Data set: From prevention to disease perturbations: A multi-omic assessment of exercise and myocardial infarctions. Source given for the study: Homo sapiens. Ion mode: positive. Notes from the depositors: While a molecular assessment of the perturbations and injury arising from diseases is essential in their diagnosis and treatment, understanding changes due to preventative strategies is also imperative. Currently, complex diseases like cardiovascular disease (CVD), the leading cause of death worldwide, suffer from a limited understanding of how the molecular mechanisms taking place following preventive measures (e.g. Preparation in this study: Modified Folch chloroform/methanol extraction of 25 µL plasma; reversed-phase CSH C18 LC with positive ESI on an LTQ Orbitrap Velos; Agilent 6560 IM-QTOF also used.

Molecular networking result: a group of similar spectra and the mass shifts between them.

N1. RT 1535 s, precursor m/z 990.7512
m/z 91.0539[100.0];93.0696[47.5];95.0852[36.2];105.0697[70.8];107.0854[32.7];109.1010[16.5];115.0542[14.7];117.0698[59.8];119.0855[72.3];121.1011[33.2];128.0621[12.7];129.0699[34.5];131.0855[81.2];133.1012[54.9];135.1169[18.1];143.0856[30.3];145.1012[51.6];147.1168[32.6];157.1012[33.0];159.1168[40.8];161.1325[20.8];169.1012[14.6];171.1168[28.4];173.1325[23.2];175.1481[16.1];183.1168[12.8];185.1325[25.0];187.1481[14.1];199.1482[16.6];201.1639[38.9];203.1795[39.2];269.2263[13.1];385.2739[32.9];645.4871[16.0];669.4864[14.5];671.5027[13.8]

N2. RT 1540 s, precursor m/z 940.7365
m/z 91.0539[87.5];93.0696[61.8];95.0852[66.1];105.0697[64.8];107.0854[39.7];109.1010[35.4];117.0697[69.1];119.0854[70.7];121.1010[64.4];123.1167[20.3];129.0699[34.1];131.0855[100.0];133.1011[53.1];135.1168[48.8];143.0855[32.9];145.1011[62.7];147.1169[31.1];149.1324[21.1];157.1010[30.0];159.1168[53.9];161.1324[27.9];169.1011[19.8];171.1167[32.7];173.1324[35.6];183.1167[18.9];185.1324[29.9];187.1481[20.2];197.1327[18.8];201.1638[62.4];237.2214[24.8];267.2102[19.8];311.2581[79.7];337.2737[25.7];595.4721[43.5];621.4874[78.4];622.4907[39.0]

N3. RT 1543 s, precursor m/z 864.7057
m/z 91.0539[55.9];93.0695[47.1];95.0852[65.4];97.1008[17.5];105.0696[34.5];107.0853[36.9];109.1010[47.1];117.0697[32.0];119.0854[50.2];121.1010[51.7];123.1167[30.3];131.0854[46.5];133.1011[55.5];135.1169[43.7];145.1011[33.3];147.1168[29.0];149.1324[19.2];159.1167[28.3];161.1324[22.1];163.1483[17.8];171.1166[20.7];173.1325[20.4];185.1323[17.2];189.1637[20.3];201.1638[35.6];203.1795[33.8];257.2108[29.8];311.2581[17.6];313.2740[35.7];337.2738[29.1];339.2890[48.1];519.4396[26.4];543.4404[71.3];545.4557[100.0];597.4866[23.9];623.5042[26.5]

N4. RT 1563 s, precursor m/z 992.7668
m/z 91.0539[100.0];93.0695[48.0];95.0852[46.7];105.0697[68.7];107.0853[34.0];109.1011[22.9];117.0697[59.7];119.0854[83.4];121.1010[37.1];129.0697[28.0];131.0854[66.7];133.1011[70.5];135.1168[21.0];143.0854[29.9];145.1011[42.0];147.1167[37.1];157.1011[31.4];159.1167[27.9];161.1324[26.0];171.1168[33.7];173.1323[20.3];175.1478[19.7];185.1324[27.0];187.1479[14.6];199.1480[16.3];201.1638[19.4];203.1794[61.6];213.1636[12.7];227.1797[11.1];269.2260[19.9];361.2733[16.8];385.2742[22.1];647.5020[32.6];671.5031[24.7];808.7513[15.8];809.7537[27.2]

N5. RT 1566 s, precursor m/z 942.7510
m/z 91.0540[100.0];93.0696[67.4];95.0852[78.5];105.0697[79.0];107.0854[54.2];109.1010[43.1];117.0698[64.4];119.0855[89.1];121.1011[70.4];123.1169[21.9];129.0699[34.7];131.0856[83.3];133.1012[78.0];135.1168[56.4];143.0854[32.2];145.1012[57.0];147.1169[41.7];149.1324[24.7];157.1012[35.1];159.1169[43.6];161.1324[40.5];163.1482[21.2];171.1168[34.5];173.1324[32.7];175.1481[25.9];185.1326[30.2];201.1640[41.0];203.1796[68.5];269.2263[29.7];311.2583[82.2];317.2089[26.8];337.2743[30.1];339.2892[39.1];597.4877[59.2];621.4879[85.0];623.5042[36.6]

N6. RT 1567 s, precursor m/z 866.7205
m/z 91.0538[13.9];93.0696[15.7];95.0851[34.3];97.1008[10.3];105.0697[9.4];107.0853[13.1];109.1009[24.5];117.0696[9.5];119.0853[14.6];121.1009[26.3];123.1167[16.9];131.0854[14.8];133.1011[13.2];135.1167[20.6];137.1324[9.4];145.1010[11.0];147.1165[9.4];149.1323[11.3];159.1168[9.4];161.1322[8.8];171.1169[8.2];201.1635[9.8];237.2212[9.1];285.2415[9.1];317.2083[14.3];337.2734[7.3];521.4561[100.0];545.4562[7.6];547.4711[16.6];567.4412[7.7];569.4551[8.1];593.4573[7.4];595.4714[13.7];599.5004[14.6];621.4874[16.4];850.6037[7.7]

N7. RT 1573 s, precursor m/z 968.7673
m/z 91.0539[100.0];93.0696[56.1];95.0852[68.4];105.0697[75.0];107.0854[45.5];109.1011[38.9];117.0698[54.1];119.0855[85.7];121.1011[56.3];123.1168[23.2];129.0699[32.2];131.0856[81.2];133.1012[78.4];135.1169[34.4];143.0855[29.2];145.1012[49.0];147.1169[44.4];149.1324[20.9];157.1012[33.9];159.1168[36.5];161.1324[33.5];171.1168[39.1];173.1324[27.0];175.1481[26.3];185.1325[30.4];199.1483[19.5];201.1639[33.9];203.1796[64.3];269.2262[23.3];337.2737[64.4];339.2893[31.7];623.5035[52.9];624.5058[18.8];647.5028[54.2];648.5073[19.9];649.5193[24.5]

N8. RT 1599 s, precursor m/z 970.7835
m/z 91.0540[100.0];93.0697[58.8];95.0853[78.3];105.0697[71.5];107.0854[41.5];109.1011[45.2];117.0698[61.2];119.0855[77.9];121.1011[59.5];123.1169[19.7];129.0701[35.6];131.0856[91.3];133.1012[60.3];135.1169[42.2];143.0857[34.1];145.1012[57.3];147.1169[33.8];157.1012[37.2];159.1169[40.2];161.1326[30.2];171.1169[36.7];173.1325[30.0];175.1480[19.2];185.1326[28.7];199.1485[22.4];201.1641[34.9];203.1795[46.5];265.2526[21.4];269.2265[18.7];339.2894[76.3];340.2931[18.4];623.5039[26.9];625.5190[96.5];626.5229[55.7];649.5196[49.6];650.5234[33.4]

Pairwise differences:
N4 vs N1: delta m/z 2.0156, +H2
N1 vs N5: delta m/z 48.0002, +C4
N7 vs N5: delta m/z 26.0164, +C2H2
N5 vs N2: delta m/z 2.0145, +H2
N8 vs N5: delta m/z 28.0325, +C2H4
N5 vs N3: delta m/z 78.0452, +C6H6
N5 vs N6: delta m/z 76.0305, +C6H4

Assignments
N4: triacylglycerol; TG 62:14; C65H98O6; [M+NH4]+. Sum composition; the individual chains are not resolved.
N1: C65H100NO6+; most likely C65H96O6 as [M+NH4]+. No structure assigned. Estimated probability 0.99.
N5: C61H100NO6+; most likely C61H96O6 as [M+NH4]+. No structure assigned. Estimated probability 0.98.
N7: triacylglycerol; TG 60:12; C63H98O6; [M+NH4]+.
N2: Ion formula probably C61H98NO6+.
N8: [M+NH4]+ of TG 60:11, C63H100O6 (rule-based lipid annotation). Only the total of carbons and double bonds is known.
N3: C55H94NO6+; most likely C55H90O6 as [M+NH4]+. No structure assigned. Likely class: Glycerolipids.
N6: C55H96NO6+; most likely C55H92O6 as [M+NH4]+. No structure assigned. Likely class: Glycerolipids. Estimated probability 0.98.
